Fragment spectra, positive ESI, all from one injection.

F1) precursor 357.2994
121.1015 999 C9H13+
95.0861 984 C7H11+
135.1170 922
81.0706 874 C6H9+
247.2423 843 C18H31+
265.2528 782 C18H33O+ (C3H8O3 lost)
83.0862 685 C6H11+
109.1016 660 C8H13+
69.0707 604 C5H9+
339.2890 599
97.1017 524 C7H13+
149.1326 429
67.0550 397 C5H7+
107.0860 355 C8H11+
93.0704 235 C7H9+
163.1483 234 C12H19+
123.1170 215 C9H15+
57.0707 214 C4H9+
111.1173 194 C8H15+
97.0653 193 C6H9O+
173.1329 181
71.0864 170 C5H11+
165.1638 163 C12H21+
340.2926 157
111.0809 141 C7H11O+
119.0859 137
91.0549 135
79.0550 130 C6H7+
Annotation: Lipid MG 18:1 (C21H40O4, [M+H]+), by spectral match. (monoacylglycerol). Retention time: 2962 s.

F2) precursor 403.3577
385.3467 999 C27H45O+ (H2O lost)
367.3359 783 C27H43+ (2 H2O lost)
159.1171 473 C12H15+
95.0861 390 C7H11+
81.0706 314 C6H9+
59.0613 292
173.1326 288
109.1017 283 C8H13+
386.3500 271
119.0859 216 C9H11+
161.1328 208 C12H17+
368.3394 190
147.1171 185 C11H15+
133.1015 184 C10H13+
105.0704 178 C8H9+
213.1641 166 C16H21+
97.1018 156 C7H13+
201.1276 156
135.1170 154
60.0565 152
255.2112 151
83.0863 150 C6H11+
187.1486 144 C14H19+
149.1327 144
241.1953 140
227.1800 139
121.1016 136 C9H13+
145.1014 136 C11H13+
Annotation: [M+H]+ of C27H46O2; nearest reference CC(C)CCCC(C)C1CCC2C3CC4OC45CC(O)CCC5(C)C3CCC12C, or a close isomer. Ambiguous: 15-ketocholestane (CC(C)CCCC(C)C1CC(=O)C2C3CCC4CC(O)CCC4(C)C3CCC12C) fits too. Compound class: Lipids and lipid-like molecules > Steroids and steroid derivatives. Retention time: 3085 s.

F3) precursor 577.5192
95.0861 999 C7H11+
81.0706 749 C6H9+
83.0862 572 C6H11+
109.1016 526 C8H13+
57.0708 510 C4H9+
69.0706 486 C5H9+
67.0550 464 C5H7+
97.1018 307 C7H13+
85.1018 274 C6H13+
135.1169 267
121.1015 260 C9H13+
123.1171 259 C9H15+
71.0863 240 C5H11+
149.1327 174
93.0704 172 C7H9+
55.0551 102 C4H7+
299.1101 98
456.2987 97
114.0736 81
292.0297 78
202.7986 78
73.0071 75
111.1172 70 C8H15+
148.9946 68
107.0861 65 C8H11+
151.1487 61 C11H19+
577.5190 60 precursor
137.1327 59 C10H17+
Annotation: Lipid DG 34:1 (C37H70O5, [M+H-H2O]+), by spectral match. Class: diacylglycerol. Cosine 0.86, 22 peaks. Retention time: 3142 s.

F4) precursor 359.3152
95.0862 999 C7H11+
71.0863 743 C5H11+
81.0706 681 C6H9+
57.0708 673 C4H9+
85.1019 510 C6H13+
109.1017 503 C8H13+
341.3051 501 C21H41O3+ (H2O lost)
97.1018 409 C7H13+
83.0863 309 C6H11+
67.0551 306 C5H7+
123.1172 276 C9H15+
69.0707 265 C5H9+
111.1174 150 C8H15+
91.0550 125
55.0551 107 C4H7+
268.2997 106
285.2802 97 C18H37O2+ (C3H6O2 lost)
342.3088 91
137.1328 89 C10H17+
96.0895 81
163.0757 78
173.1328 75
201.1276 73
98.0607 71
119.0859 63
57.0345 50 C3H5O+
189.1278 50
Annotation: C21H42O4, seen as [M+H]+: MG 18:0. The spectrum gives chain length, not branching or attachment site. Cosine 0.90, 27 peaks. Retention time: 3200 s.

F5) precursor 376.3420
341.3049 999 C21H41O3+ (H2O + NH3 lost)
95.0861 551 C7H11+
81.0706 357 C6H9+
109.1016 332 C8H13+
97.1018 329 C7H13+
71.0863 305 C5H11+
69.0707 295
83.0862 293 C6H11+
57.0708 250
85.1019 204 C6H13+
123.1172 188 C9H15+
157.1013 182
342.3084 148
111.1173 136 C8H15+
285.2788 131 C18H37O2+ (C3H9NO2 lost)
67.0551 126
267.2683 106 C18H35O+
137.1326 85 C10H17+
251.1800 81
159.1168 75
249.1639 63
249.2578 45 C18H33+
55.0552 41
Annotation: Level 3: C21H42O4 | [M+NH4]+ | MG 18:0 or isomer. The spectrum gives chain length, not branching or attachment site. Class: monoacylglycerol. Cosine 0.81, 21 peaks. Retention time: 3209 s.

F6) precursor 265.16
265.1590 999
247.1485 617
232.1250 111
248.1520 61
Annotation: Unassigned. Retention time: 3229 s.

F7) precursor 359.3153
95.0862 999 C7H11+
71.0864 766 C5H11+
57.0708 627 C4H9+
81.0707 618 C6H9+
341.3055 549 C21H41O3+ (H2O lost)
109.1018 547 C8H13+
97.1019 494 C7H13+
85.1020 435 C6H13+
67.0551 367 C5H7+
83.0863 366 C6H11+
123.1173 253 C9H15+
69.0708 232 C5H9+
268.3004 226
111.1174 166 C8H15+
91.0550 166
163.0757 161
342.3087 117
285.2793 110 C18H37O2+ (C3H6O2 lost)
137.1328 91 C10H17+
55.0552 90 C4H7+
101.0241 70
96.0895 66
173.1328 66
57.0345 63 C3H5O+
75.0449 58 C3H7O2+
151.1482 49 C11H19+
89.0604 47
119.0859 46
Annotation: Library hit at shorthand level: MG 18:0 | C21H42O4 | [M+H]+. (monoacylglycerol). Retention time: 3241 s.

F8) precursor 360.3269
122.0968 999 C8H12N+
105.0704 979 C8H9+
360.3261 502 precursor
201.1276 159
95.0861 131 C7H11+
71.0863 119 C5H11+
173.1328 110
57.0708 101 C4H9+
81.0706 99 C6H9+
85.1019 87 C6H13+
268.3000 85
91.0549 82
109.1016 77 C8H13+
83.0863 64 C6H11+
123.1000 61
97.1018 59 C7H13+
67.0551 56 C5H7+
119.0859 53
106.0737 51
69.0707 49 C5H9+
341.3051 45
Annotation: C24H41NO, [M+H]+: C16 0 N-Acyl 2-phenylethylamine or an isomer (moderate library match). CCCCCCCCCCCCCCCC(=O)NCCc1ccccc1 Chain, branch and double-bond positions are not determined. (Fatty Acyls). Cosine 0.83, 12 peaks. Retention time: 3256 s.

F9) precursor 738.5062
95.0860 999 C7H11+
81.0706 933 C6H9+
67.0551 510 C5H7+
109.1017 441 C8H13+
93.0705 433 C7H9+
135.1168 424
107.0858 423 C8H11+
119.0858 423 C9H11+
149.1326 421
79.0549 397 C6H7+
105.0704 384 C8H9+
121.1016 370 C9H13+
597.4883 360
317.2474 326
173.1326 309
261.2212 304
69.0707 292 C5H9+
91.0548 273 C7H7+
161.1324 273 C12H17+
133.1014 253 C10H13+
147.1170 251 C11H15+
131.0857 240 C10H11+
175.1481 237 C13H19+
201.1272 226
456.2923 203
123.1172 125 C9H15+
202.7955 118
163.1481 110 C12H19+
Annotation: PE 36:5, C41H72NO8P, [M+H]+; phosphatidylethanolamine by its class-specific fragments. Only the total of carbons and double bonds is known. Retention time: 3277 s.

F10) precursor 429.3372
69.0707 999 C5H9+
81.0706 407 C6H9+
83.0863 369 C6H11+
411.3271 345 C28H43O2+ (H2O lost)
107.0861 323 C8H11+
95.0862 322 C7H11+
393.3159 293 C28H41O+ (2 H2O lost)
191.1070 267 C12H15O2+
175.1120 258 C12H15O+
109.1017 245 C8H13+
121.1015 183 C9H13+
429.3400 183 precursor
177.1277 181
147.1170 178 C11H15+
93.0705 171 C7H9+
161.1327 170 C12H17+
135.1171 166
269.1905 164 C19H25O+
163.1483 160 C12H19+
149.1328 158
123.1172 151 C9H15+
133.1014 144 C10H13+
145.1014 121 C11H13+
67.0551 117 C5H7+
173.0964 115 C12H13O+
97.1018 115 C7H13+
161.0963 109 C11H13O+
159.1172 107 C12H15+
Annotation: [M+H]+, C28H44O3, CC(C)C(C)C=CC(C)C1CCC2C1(C)CCC1C23C=CC2(CC(O)CCC12C)OO3, Ergosterol peroxide [level 2] A positional isomer or stereoisomer could give the same spectrum. Retention time: 3326 s.

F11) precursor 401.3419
401.3421 999 precursor
383.3312 436 C27H43O+ (H2O lost)
365.3206 278 C27H41+ (2 H2O lost)
95.0861 269 C7H11+
175.1119 218 C12H15O+
81.0707 196 C6H9+
109.1017 168 C8H13+
159.1170 116 C12H15+
229.1593 114 C16H21O+
83.0862 112 C6H11+
149.1327 102
384.3340 95
133.1014 95 C10H13+
97.1018 91
71.0863 81
69.0707 81 C5H9+
147.1168 78 C11H15+
123.1170 77 C9H15+
271.2061 77 C19H27O+
107.0860 76 C8H11+
157.1013 75 C12H13+
59.0613 74
111.1171 73
173.1329 72
93.0704 72 C7H9+
189.1279 70 C13H17O+
283.2636 70
57.0708 67 C4H9+
Annotation: C27H44O2, [M+H]+: 7-Oxocholesterol or an isomer (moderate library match). CC(C)CCCC(C)C1CCC2C3C(=O)C=C4CC(O)CCC4(C)C3CCC12C. Belongs to Steroids and steroid derivatives. Retention time: 3382 s.

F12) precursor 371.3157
129.0549 999 C6H9O3+
111.0445 728 C6H7O2+
101.0603 599 C5H9O2+
147.0653 426 C6H11O4+
71.0863 162 C5H11+
83.0499 130 C5H7O+
57.0708 96 C4H9+
130.0580 42
Annotation: Level 2: Di(2-ethylhexyl) adipate | C22H42O4 | [M+H]+ | CCCCC(CC)COC(=O)CCCCC(=O)OCC(CC)CCCC Stereochemistry is not determined. (Fatty Acyls). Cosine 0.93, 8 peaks. Retention time: 3391 s.

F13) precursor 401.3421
401.3420 999 precursor
383.3309 205 C27H43O+ (H2O lost)
365.3203 125 C27H41+ (2 H2O lost)
81.0706 97 C6H9+
95.0861 93 C7H11+
175.1119 87 C12H15O+
109.1016 50 C8H13+
159.1170 48 C12H15+
384.3344 48
157.1015 34 C12H13+
135.1170 34
253.1953 32
83.0863 32 C6H11+
123.1172 31 C9H15+
69.0707 30 C5H9+
147.1169 28 C11H15+
163.1118 28 C11H15O+
366.3225 27
97.1018 27
107.0860 26 C8H11+
173.1328 26
149.1326 25
145.1014 25 C11H13+
121.1016 24 C9H13+
229.1590 24 C16H21O+
247.2422 23 C18H31+
219.2113 23
133.1015 21 C10H13+
Annotation: [M+H]+, C27H44O2, C(CCC(C)C)C(C)C1CCC2C3C(=O)C=C4CC(O)CCC4(C)C3CCC12C, 7-Oxocholesterol [level 2] Regioisomers cannot be ruled out by MS2. Retention time: 3403 s.

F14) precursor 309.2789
245.2268 999 C18H29+ (C2H8O2 lost)
95.0862 959 C7H11+
81.0706 917 C6H9+
69.0707 797
83.0863 744 C6H11+
97.1018 697 C7H13+
109.1017 689 C8H13+
263.2373 583 C18H31O+ (C2H6O lost)
133.1015 473 C10H13+
67.0551 452
121.1015 443 C9H13+
161.1327 437 C12H17+
147.1171 436 C11H15+
135.1171 408
123.1172 389 C9H15+
119.0859 366 C9H11+
149.1327 356
175.1484 306
107.0860 301 C8H11+
93.0705 285 C7H9+
163.1484 285 C12H19+
111.1173 284 C8H15+
189.1641 236
97.0654 188 C6H9O+
55.0551 186
105.0704 174 C8H9+
179.1797 166 C13H23+
246.2298 163
Annotation: [M+H]+ of FA 18:2 ethyl ester, C20H36O2; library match, given at the level the spectrum supports. (fatty acid ester). Retention time: 3419 s.

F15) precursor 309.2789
95.0861 999 C7H11+
245.2268 970 C18H29+ (C2H8O2 lost)
81.0706 927 C6H9+
97.1018 838 C7H13+
109.1016 836 C8H13+
69.0707 774
263.2372 639 C18H31O+ (C2H6O lost)
83.0863 638 C6H11+
133.1015 505 C10H13+
121.1017 466 C9H13+
67.0550 448
147.1170 427 C11H15+
149.1328 398
161.1327 387 C12H17+
135.1170 377
175.1482 370
123.1172 365 C9H15+
119.0859 344 C9H11+
163.1484 340 C12H19+
111.1172 282 C8H15+
107.0861 262 C8H11+
93.0705 230 C7H9+
189.1639 221
55.0551 220
57.0708 200
111.0809 193 C7H11O+
105.0705 190 C8H9+
71.0864 183
Annotation: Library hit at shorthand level: FA 18:2 ethyl ester | C20H36O2 | [M+H]+. The chain is known only by its carbons and double bonds. Belongs to fatty acid ester. Retention time: 3440 s.

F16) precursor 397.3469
379.3359 999 C28H43+ (H2O lost)
211.1482 578 C16H19+
69.0706 472 C5H9+
397.3469 441 precursor
199.1483 394 C15H19+
213.1638 377 C16H21+
225.1638 377 C17H21+
239.1794 366 C18H23+
159.1170 327 C12H15+
253.1953 310 C19H25+
185.1325 296 C14H17+
81.0705 292 C6H9+
197.1325 278 C15H17+
95.0861 266 C7H11+
380.3392 261
83.0862 241 C6H11+
97.1017 239
157.1012 217 C12H13+
109.1016 214 C8H13+
147.1169 201 C11H15+
161.1326 184 C12H17+
57.0707 176
183.1168 149
145.1010 137 C11H13+
135.1168 131
133.1013 125 C10H13+
123.1171 123 C9H15+
71.0862 121
Annotation: Tentative: Ergosterol (C28H44O, [M+H]+), C(=CC(C)C1CCC2C3=CC=C4CC(O)CCC4(C)C3CCC21C)C(C)C(C)C, or a close isomer. Class: Lipids and lipid-like molecules > Steroids and steroid derivatives. Retention time: 3458 s.

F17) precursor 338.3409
97.1018 999 C7H13+
83.0863 964 C6H11+
69.0707 898 C5H9+
95.0862 741 C7H11+
81.0706 682 C6H9+
135.1171 644
121.1016 465 C9H13+
109.1017 458 C8H13+
149.1328 418
57.0708 409 C4H9+
111.1173 394 C8H15+
338.3416 392 precursor
114.0918 373 C6H12NO+
303.3051 361 C22H39+ (H2O + NH3 lost)
71.0864 353 C5H11+
100.0763 335 C5H10NO+
67.0551 296 C5H7+
163.1483 263 C12H19+
321.3154 250 C22H41O+ (NH3 lost)
111.0810 249 C7H11O+
123.1172 248 C9H15+
97.0655 231 C6H9O+
128.1073 215 C7H14NO+
93.0705 203 C7H9+
139.1120 194 C9H15O+
86.0608 187 C4H8NO+
85.1019 182 C6H13+
125.0964 181 C8H13O+
Annotation: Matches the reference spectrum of FA 22:1 amide: C22H43NO, ion [M+H]+. Double-bond position and branching are not determined. Retention time: 3468 s.

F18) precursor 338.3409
97.1018 999 C7H13+
83.0862 916 C6H11+
69.0707 872 C5H9+
95.0861 753 C7H11+
81.0706 668 C6H9+
135.1170 622
109.1016 466 C8H13+
121.1015 458 C9H13+
338.3416 447 precursor
114.0918 444 C6H12NO+
149.1327 440
303.3048 431 C22H39+ (H2O + NH3 lost)
111.1173 407 C8H15+
321.3154 326 C22H41O+ (NH3 lost)
100.0763 322 C5H10NO+
71.0863 321 C5H11+
57.0708 321 C4H9+
111.0809 307 C7H11O+
97.0654 303 C6H9O+
67.0551 283 C5H7+
128.1073 267 C7H14NO+
107.0860 264 C8H11+
163.1483 257 C12H19+
125.0965 220 C8H13O+
123.1171 218 C9H15+
93.0705 216 C7H9+
85.1019 199 C6H13+
139.1119 188 C9H15O+
Annotation: C22H43NO, seen as [M+H]+: FA 22:1 amide. Retention time: 3488 s.

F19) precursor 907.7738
603.5350 999
625.5171 768 C39H70NaO4+
81.0706 534 C6H9+
95.0861 519 C7H11+
69.0707 362 C5H9+
109.1017 351 C8H13+
135.1169 330
121.1016 321 C9H13+
265.2527 319 C18H33O+
97.1017 308 C7H13+
83.0862 274 C6H11+
67.0551 263
149.1326 239
604.5385 169
111.1173 154 C8H15+
907.7715 139 precursor
247.2424 126 C18H31+
626.5207 125
93.0705 124 C7H9+
79.0550 118
107.0860 111 C8H11+
123.1173 108 C9H15+
811.1938 63
151.1485 54 C11H19+
73.0048 53
71.0863 49
110.1048 45
163.1483 42 C12H19+
Annotation: Tentative: TG 54:3 (C57H104O6, [M+Na]+). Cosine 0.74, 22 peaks. Retention time: 3557 s.

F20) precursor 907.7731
603.5348 999
625.5167 868 C39H70NaO4+
95.0861 598 C7H11+
81.0706 546 C6H9+
83.0862 454 C6H11+
265.2525 426 C16H34NaO+
109.1016 392 C8H13+
135.1169 384
121.1016 356 C9H13+
69.0707 334 C5H9+
97.1018 291 C7H13+
907.7720 240 precursor
67.0551 224
626.5194 219
149.1325 214
604.5389 208
123.1172 125 C9H15+
93.0704 118 C7H9+
456.2919 72
111.1173 65 C8H15+
811.1724 64
79.0550 59
247.2416 58
107.0860 57 C8H11+
148.9910 52
151.1482 51 C11H19+
292.0289 49
73.0052 49
Annotation: Level 3: C57H104O6 | [M+Na]+ | TG 54:3 or isomer. Class: triacylglycerol. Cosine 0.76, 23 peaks. Retention time: 3577 s.

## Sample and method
Organism or sample type: Aspergillus aculeatus
Acquired on: Q Exactive
Study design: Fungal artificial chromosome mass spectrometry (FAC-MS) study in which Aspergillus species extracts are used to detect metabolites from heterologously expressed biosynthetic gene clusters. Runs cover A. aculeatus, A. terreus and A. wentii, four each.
Project: FAC-MS A terreus
Keywords: FAC-MS
